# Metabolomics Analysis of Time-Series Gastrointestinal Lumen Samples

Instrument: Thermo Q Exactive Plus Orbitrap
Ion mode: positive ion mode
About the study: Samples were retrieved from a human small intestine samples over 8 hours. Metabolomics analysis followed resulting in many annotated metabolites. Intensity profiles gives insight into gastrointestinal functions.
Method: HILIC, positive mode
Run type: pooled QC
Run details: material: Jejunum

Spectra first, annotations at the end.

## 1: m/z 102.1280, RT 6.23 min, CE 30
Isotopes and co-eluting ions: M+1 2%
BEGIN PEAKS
50.955, 155
60.081, 3345 C3H10N+ (C3H6 lost)
74.060, 182
74.097, 1106 C4H12N+ (C2H4 lost)
102.128, 10000 C6H16N+ (precursor)
END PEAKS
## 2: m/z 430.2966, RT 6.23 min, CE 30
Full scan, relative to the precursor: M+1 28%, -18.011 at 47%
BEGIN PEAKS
76.040, 3459 C2H6NO2+
81.070, 522 C6H9+
93.070, 315
95.086, 471 C7H11+
105.070, 557 C8H9+
107.086, 930 C8H11+
119.086, 503 C9H11+
121.102, 752 C9H13+
133.102, 661 C10H13+
135.117, 499 C10H15+
145.101, 715 C11H13+
147.117, 616 C11H15+
157.101, 531 C12H13+
158.082, 2056 C7H12NO3+
159.117, 886 C12H15+
161.133, 668 C12H17+
171.117, 605 C13H15+
173.132, 575 C13H17+
185.133, 685 C14H17+
199.149, 1648 C15H19+
209.133, 2437 C16H17+
211.148, 1248 C16H19+
213.164, 1896 C16H21+
225.165, 580 C17H21+
227.144, 2238 C16H19O+
227.179, 945 C17H23+
229.160, 680 C16H21O+
237.164, 312
241.195, 511 C18H25+
295.242, 547 C22H31+
304.190, 439
319.243, 4143 C24H31+
337.253, 7383 C24H33O+ (C2H7NO3 lost)
355.264, 760 C24H35O2+ (C2H5NO2 lost)
412.285, 10000 C26H38NO3+ (H2O lost)
430.296, 2236 C26H40NO4+ (precursor)
END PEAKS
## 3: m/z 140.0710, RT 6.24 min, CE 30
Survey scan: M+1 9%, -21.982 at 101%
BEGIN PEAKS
96.045, 5278 C5H6NO+ (C2H4O lost)
122.060, 278 C7H8NO+ (H2O lost)
140.071, 10000 C7H10NO2+ (precursor)
END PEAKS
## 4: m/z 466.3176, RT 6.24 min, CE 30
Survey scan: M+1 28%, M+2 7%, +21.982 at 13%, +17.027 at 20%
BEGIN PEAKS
76.039, 1793 C2H6NO2+
81.070, 303 C6H9+
85.065, 291 C5H9O+
95.086, 327 C7H11+
107.086, 451 C8H11+
119.086, 263 C9H11+
121.101, 274 C9H13+
131.086, 249 C10H11+
133.102, 352 C10H13+
135.117, 250 C10H15+
145.102, 360 C11H13+
147.117, 375 C11H15+
157.102, 275 C12H13+
158.082, 1276 C7H12NO3+ from *C(C)CCC(=O)NCC(=O)O
159.117, 632 C12H15+
161.133, 353 C12H17+
185.133, 392 C14H17+
199.149, 859 C15H19+
209.133, 1617 C16H17+
211.149, 554 C16H19+
213.164, 1070 C16H21+
223.149, 347 C17H19+
225.164, 461 C17H21+
227.143, 1566 C16H19O+
227.180, 707 C17H23+
229.159, 310
241.162, 265
241.195, 476 C18H25+
293.227, 248
295.206, 292
295.243, 375
319.243, 2788 C24H31+
337.253, 5640 C24H33O+
355.264, 298
412.285, 10000 C26H38NO3+ (3 H2O lost)
430.296, 1863 C26H40NO4+ (2 H2O lost)
END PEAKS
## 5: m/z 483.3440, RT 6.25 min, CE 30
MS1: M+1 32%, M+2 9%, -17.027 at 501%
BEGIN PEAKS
76.040, 1006 C2H6NO2+
107.086, 226 C8H11+
158.081, 903 C7H12NO3+
159.117, 318 C12H15+
199.148, 491 C15H19+
209.133, 852 C16H17+
211.149, 286 C16H19+
213.164, 687 C16H21+
225.164, 271 C17H21+
227.144, 944 C16H19O+
227.180, 423 C17H23+
241.196, 242 C18H25+
295.206, 215
319.243, 1963 C24H31+
337.253, 4360 C24H33O+
412.286, 10000 C26H38NO3+ (H9NO3 lost)
430.296, 4065 C26H40NO4+ (2 H2O + NH3 lost)
448.306, 1203
466.317, 845
END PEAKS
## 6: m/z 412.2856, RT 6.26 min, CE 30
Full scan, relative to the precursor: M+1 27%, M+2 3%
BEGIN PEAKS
76.039, 4963 C2H6NO2+
81.070, 1003 C6H9+
85.065, 681 C5H9O+
93.070, 709 C7H9+
95.086, 1038 C7H11+
105.070, 891 C8H9+
107.086, 1346 C8H11+
109.101, 781 C8H13+
119.086, 907 C9H11+
121.101, 767 C9H13+
131.086, 723 C10H11+
133.101, 970 C10H13+
145.101, 1017 C11H13+
147.117, 933 C11H15+
157.101, 907 C12H13+
158.081, 2861 C7H12NO3+
159.117, 1505 C12H15+
161.133, 655 C12H17+
171.117, 740 C13H15+
183.117, 660 C14H15+
185.133, 1016 C14H17+
199.148, 1863 C15H19+
201.164, 703 C15H21+
209.133, 2952 C16H17+
211.148, 1362 C16H19+
213.164, 2529 C16H21+
223.149, 807 C17H19+
225.164, 1272 C17H21+
227.144, 2430 C16H19O+
227.180, 1738 C17H23+
229.159, 685 C16H21O+
241.196, 1115 C18H25+
295.243, 901 C22H31+
319.243, 4226 C24H31+ (C2H7NO3 lost)
337.253, 7603 C24H33O+ (C2H5NO2 lost)
412.285, 10000 C26H38NO3+ (precursor)
END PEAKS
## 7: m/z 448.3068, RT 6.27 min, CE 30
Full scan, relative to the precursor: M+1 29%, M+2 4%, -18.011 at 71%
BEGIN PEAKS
76.039, 2568 C2H6NO2+
81.070, 430 C6H9+
85.065, 378 C5H9O+
95.086, 404 C7H11+
105.070, 349 C8H9+
107.086, 602 C8H11+
119.086, 383 C9H11+
121.102, 338 C9H13+
133.101, 399 C10H13+
145.102, 439 C11H13+
147.117, 445 C11H15+
157.102, 445 C12H13+
158.082, 1608 C7H12NO3+ from *C(C)CCC(=O)NCC(=O)O
159.117, 783 C12H15+
183.117, 355 C14H15+
185.133, 521 C14H17+
199.149, 1117 C15H19+
209.133, 2102 C16H17+
211.149, 707 C16H19+
213.164, 1631 C16H21+
223.149, 458 C17H19+
225.164, 674 C17H21+
227.144, 1995 C16H19O+
227.180, 1038 C17H23+
229.159, 430 C16H21O+
237.164, 357 C18H21+
241.160, 345 C17H21O+
241.196, 558 C18H25+
243.175, 372
293.227, 358
295.206, 365
295.243, 436 C22H31+
319.243, 3210 C24H31+
337.253, 6343 C24H33O+
412.285, 10000 C26H38NO3+ (2 H2O lost)
430.296, 1436 C26H40NO4+ (H2O lost)
END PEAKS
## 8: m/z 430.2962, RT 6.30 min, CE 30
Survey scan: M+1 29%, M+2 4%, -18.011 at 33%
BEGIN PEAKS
76.039, 2261 C2H6NO2+
81.070, 395
95.086, 391
107.086, 547 C8H11+
119.086, 376
121.101, 320
133.102, 360
145.102, 433 C11H13+
147.117, 405 C11H15+
157.102, 437 C12H13+
158.082, 1661 C7H12NO3+
159.117, 680 C12H15+
161.133, 333
171.117, 338
185.133, 464 C14H17+
199.149, 1136 C15H19+
201.164, 325
209.133, 1969 C16H17+
211.149, 667 C16H19+
213.164, 1353 C16H21+
223.149, 360
225.164, 539 C17H21+
227.143, 1776 C16H19O+
227.180, 893 C17H23+
229.160, 392
237.164, 343
241.159, 403 C17H21O+
241.196, 572 C18H25+
243.175, 368
255.175, 323
293.227, 343
295.243, 467 C22H31+
319.243, 3096 C24H31+
337.253, 6187 C24H33O+ (C2H7NO3 lost)
412.285, 10000 C26H38NO3+ (H2O lost)
430.296, 1643 C26H40NO4+ (precursor)
END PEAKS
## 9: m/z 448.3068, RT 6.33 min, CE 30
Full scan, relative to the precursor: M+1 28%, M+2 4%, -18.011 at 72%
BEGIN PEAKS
76.040, 2197 C2H6NO2+
81.070, 434 C6H9+
85.065, 392
95.086, 416 C7H11+
107.086, 551 C8H11+
119.086, 381
121.102, 288
133.102, 370
145.101, 403 C11H13+
147.117, 352
157.102, 405 C12H13+
158.082, 1757 C7H12NO3+
159.117, 712 C12H15+
161.133, 370
171.117, 420 C13H15+
185.133, 461 C14H17+
187.149, 303
199.149, 1099 C15H19+
209.133, 2168 C16H17+
211.149, 666 C16H19+
213.164, 1499 C16H21+
223.149, 422 C17H19+
225.164, 662 C17H21+
227.144, 1875 C16H19O+
227.181, 858 C17H23+
229.160, 344
237.165, 341
241.160, 341
241.195, 588 C18H25+
243.175, 320
295.244, 366
319.243, 3386 C24H31+
337.253, 6250 C24H33O+
412.286, 10000 C26H38NO3+ (2 H2O lost)
430.296, 1418 C26H40NO4+ (H2O lost)
448.307, 306 C26H42NO5+ (precursor)
END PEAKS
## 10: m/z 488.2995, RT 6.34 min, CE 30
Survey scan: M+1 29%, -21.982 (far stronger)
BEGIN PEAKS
122.069, 91
304.177, 66 C14H26NO6+
413.267, 817 C24H38NaO4+ (C2H5NO2 lost)
452.280, 74
470.289, 781 C26H41NNaO5+ (H2O lost)
488.300, 10000 C26H43NNaO6+ (precursor)
END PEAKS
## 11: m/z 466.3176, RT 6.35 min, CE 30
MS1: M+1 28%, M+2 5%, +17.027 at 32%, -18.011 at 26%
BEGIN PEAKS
76.040, 1821 C2H6NO2+
81.070, 229 C6H9+
95.086, 232 C7H11+
107.086, 395 C8H11+
109.101, 261 C8H13+
119.086, 209 C9H11+
121.101, 221 C9H13+
133.101, 282 C10H13+
145.101, 261 C11H13+
147.117, 280 C11H15+
157.102, 246 C12H13+
158.082, 1078 C7H12NO3+ from *C(C)CCC(=O)NCC(=O)O
159.117, 535 C12H15+
171.118, 265 C13H15+
185.133, 338 C14H17+
199.149, 677 C15H19+
201.164, 259 C15H21+
209.133, 1676 C16H17+
211.148, 575 C16H19+
213.165, 1306 C16H21+
223.149, 276 C17H19+
225.164, 439 C17H21+
227.144, 1342 C16H19O+
227.180, 671 C17H23+
229.159, 283
237.164, 239 C18H21+
239.180, 211
241.159, 273 C17H21O+
241.195, 508 C18H25+
243.175, 226 C17H23O+
295.206, 244
295.244, 274
319.243, 2556 C24H31+
337.253, 5586 C24H33O+
412.285, 10000 C26H38NO3+ (3 H2O lost)
430.296, 1870 C26H40NO4+ (2 H2O lost)
END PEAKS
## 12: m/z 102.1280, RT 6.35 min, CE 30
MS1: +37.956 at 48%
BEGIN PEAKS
58.066, 231 C3H8N+ (C3H8 lost)
60.081, 3787 C3H10N+ (C3H6 lost)
74.060, 338
74.097, 1101 C4H12N+ (C2H4 lost)
85.922, 194
102.128, 10000 C6H16N+ (precursor)
END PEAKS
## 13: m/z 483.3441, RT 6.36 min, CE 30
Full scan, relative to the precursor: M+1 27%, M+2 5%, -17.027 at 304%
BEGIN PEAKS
76.040, 978 C2H6NO2+
158.082, 707 C7H12NO3+
162.113, 4319
197.204, 343
197.225, 316
199.148, 258
209.132, 767 C16H17+
211.149, 229
213.163, 331
227.144, 908 C16H19O+
227.180, 264
241.195, 205
293.225, 222
304.185, 254
319.243, 1860 C24H31+
337.253, 4233 C24H33O+
412.286, 10000 C26H38NO3+ (H9NO3 lost)
424.178, 327
430.296, 4719
448.307, 1620
466.316, 941
END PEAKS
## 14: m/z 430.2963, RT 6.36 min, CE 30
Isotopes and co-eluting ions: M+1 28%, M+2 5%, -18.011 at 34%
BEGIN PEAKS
76.039, 2391 C2H6NO2+
81.070, 402 C6H9+
85.065, 337
95.086, 411 C7H11+
105.070, 360
107.086, 651 C8H11+
119.086, 346
121.102, 319
133.102, 356
145.102, 453 C11H13+
147.117, 437 C11H15+
157.102, 371
158.082, 1647 C7H12NO3+
159.117, 720 C12H15+
161.133, 363
171.117, 354
185.133, 486 C14H17+
199.149, 1166 C15H19+
209.133, 1969 C16H17+
211.149, 732 C16H19+
213.164, 1383 C16H21+
223.149, 427 C17H19+
225.165, 666 C17H21+
227.143, 1746 C16H19O+
227.180, 895 C17H23+
229.159, 395
241.159, 367
241.195, 594 C18H25+
243.175, 371
293.227, 342
295.243, 499 C22H31+
309.258, 316
319.243, 3435 C24H31+
337.253, 6304 C24H33O+ (C2H7NO3 lost)
412.285, 10000 C26H38NO3+ (H2O lost)
430.296, 1760 C26H40NO4+ (precursor)
END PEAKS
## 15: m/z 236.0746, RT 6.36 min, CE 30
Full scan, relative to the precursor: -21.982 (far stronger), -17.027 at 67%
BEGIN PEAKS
141.001, 893 C6H5O2S+ (C6H9N lost)
145.123, 588
213.956, 595
219.048, 10000 C12H11O2S+ (NH3 lost)
231.955, 558
END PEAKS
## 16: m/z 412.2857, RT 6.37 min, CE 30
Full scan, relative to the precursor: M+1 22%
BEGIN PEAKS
76.039, 2888 C2H6NO2+
81.070, 501 C6H9+
95.086, 585 C7H11+
105.070, 499 C8H9+
107.086, 773 C8H11+
109.102, 439 C8H13+
119.086, 468 C9H11+
121.102, 426 C9H13+
131.086, 409 C10H11+
133.101, 561 C10H13+
135.117, 416 C10H15+
145.102, 604 C11H13+
147.117, 561 C11H15+
157.102, 529 C12H13+
158.082, 1929 C7H12NO3+
159.117, 947 C12H15+
171.117, 420 C13H15+
185.133, 576 C14H17+
199.149, 1142 C15H19+
201.164, 510 C15H21+
209.133, 1831 C16H17+
211.149, 834 C16H19+
213.164, 1691 C16H21+
223.149, 536 C17H19+
225.164, 847 C17H21+
227.144, 1488 C16H19O+
227.180, 1163 C17H23+
229.159, 414 C16H21O+
237.164, 401 C18H21+
239.181, 397 C18H23+
241.159, 429 C17H21O+
241.196, 764 C18H25+
295.243, 740 C22H31+
319.243, 3430 C24H31+ (C2H7NO3 lost)
337.253, 6543 C24H33O+ (C2H5NO2 lost)
412.286, 10000 C26H38NO3+ (precursor)
END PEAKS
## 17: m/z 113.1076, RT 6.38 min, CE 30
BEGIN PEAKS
58.065, 766 C3H8N+ (C3H5N lost)
66.982, 456
70.065, 10000 C4H8N+ (C2H5N lost)
96.081, 9038 C6H10N+ (NH3 lost)
101.925, 450
113.108, 5278 C6H13N2+ (precursor)
END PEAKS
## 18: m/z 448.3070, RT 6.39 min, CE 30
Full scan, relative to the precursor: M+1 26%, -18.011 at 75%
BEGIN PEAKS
76.039, 2310 C2H6NO2+
81.070, 362
85.065, 347
95.086, 406 C7H11+
107.086, 564 C8H11+
109.101, 325
119.086, 379
121.102, 380
133.101, 407 C10H13+
135.117, 324
145.102, 380
147.117, 390
157.102, 388
158.082, 1432 C7H12NO3+
159.117, 754 C12H15+
161.133, 368
171.117, 326
185.133, 468 C14H17+
199.148, 980 C15H19+
209.133, 1735 C16H17+
211.149, 674 C16H19+
213.164, 1460 C16H21+
223.149, 402 C17H19+
225.164, 645 C17H21+
227.143, 1593 C16H19O+
227.180, 892 C17H23+
229.159, 372
241.159, 397
241.196, 475 C18H25+
243.176, 391
293.228, 331
295.243, 457 C22H31+
319.243, 3125 C24H31+
337.253, 6118 C24H33O+
412.285, 10000 C26H38NO3+ (2 H2O lost)
430.296, 2494 C26H40NO4+ (H2O lost)
END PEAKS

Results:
1 (102.1280): The ion is C6H16N+. Class: Organonitrogen compounds.
2 (430.2966): The ion is C26H40NO4+. Class: Steroids and steroid derivatives.
3 (140.0710): The ion is C7H10NO2+.
4 (466.3176): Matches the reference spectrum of glycocholic acid. Formula C26H43NO6, ion [M+H]+, structure CC(CCC(=O)NCC(=O)O)C1CCC2C3C(O)CC4CC(O)CCC4(C)C3CC(O)C12C. Class: Lipids and lipid-like molecules / Steroids and steroid derivatives.
5 (483.3440): C26H43NO6, [M+NH4]+: glycocholic acid or an isomer (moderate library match). CC(CCC(=O)NCC(=O)O)C1CCC2C3C(O)CC4CC(O)CCC4(C)C3CC(O)C12C. Class: Steroids and steroid derivatives.
6 (412.2856): The ion is C26H38NO3+. Class: Steroids and steroid derivatives. Possibly formed in the source. (p = 0.99)
7 (448.3068): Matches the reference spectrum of glycocholic acid. Formula C26H43NO6, ion [M+H-H2O]+, structure C12CC(O)CCC1(C)C1CC(O)C3(C)C(C(C)CCC(=O)NCC(=O)O)CCC3C1C(O)C2. Compound class: Lipids and lipid-like molecules > Steroids and steroid derivatives.
8 (430.2962): The ion is C26H40NO4+. Class: Steroids and steroid derivatives. May be an in-source fragment of 4.
9 (448.3068): The ion is C26H42NO5+. Class: Steroids and steroid derivatives. (p = 1.00)
10 (488.2995): glycocholic acid, CC(CCC(=O)NCC(=O)O)C1CCC2C3C(O)CC4CC(O)CCC4(C)C3CC(O)C12C or a close isomer (C26H43NO6, [M+Na]+). Class: Steroids and steroid derivatives. (p = 0.97).
Possible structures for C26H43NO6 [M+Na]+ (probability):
glycocholic acid, CC(CCC(=O)NCC(=O)O)C1CCC2C3C(O)CC4CC(O)CCC4(C)C3CC(O)C12C: 36%
glycohyocholic acid, CC(CCC(=O)NCC(=O)O)C1CCC2C3C(O)C(O)C4CC(O)CCC4(C)C3CCC12C: 8%
CC(CCC(=O)NCC(=O)O)C1CCC2C3CC(O)C4CC(O)CCC4(C)C3CC(O)C12C: 7%
CC(CCC(=O)NCC(=O)O)C1CCC2C3(O)CCC4CC(O)CCC4(C)C3CC(O)C12C: 5%
something else: 44%
11 (466.3176): Putatively glycocholic acid (C26H43NO6, [M+H]+): CC(CCC(=O)NCC(=O)O)C1CCC2C3C(O)CC4CC(O)CCC4(C)C3CC(O)C12C. (Steroids and steroid derivatives)
12 (102.1280): The ion is C6H16N+. Class: Organonitrogen compounds.
13 (483.3441): Formula C26H43NO6, ion [M+NH4]+. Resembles glycocholic acid (CC(CCC(=O)NCC(=O)O)C1CCC2C3C(O)CC4CC(O)CCC4(C)C3CC(O)C12C) but not peak for peak; possibly an isomer. (Lipids and lipid-like molecules > Steroids and steroid derivatives)
14 (430.2963): The ion is C26H40NO4+. Class: Steroids and steroid derivatives. (p = 1.00)
15 (236.0746): The ion is C12H14NO2S+.
16 (412.2857): The ion is C26H38NO3+. Class: Steroids and steroid derivatives. Possibly formed in the source. (p = 0.99)
17 (113.1076): The ion is C6H13N2+.
18 (448.3070): The ion is C26H42NO5+. Class: Steroids and steroid derivatives.
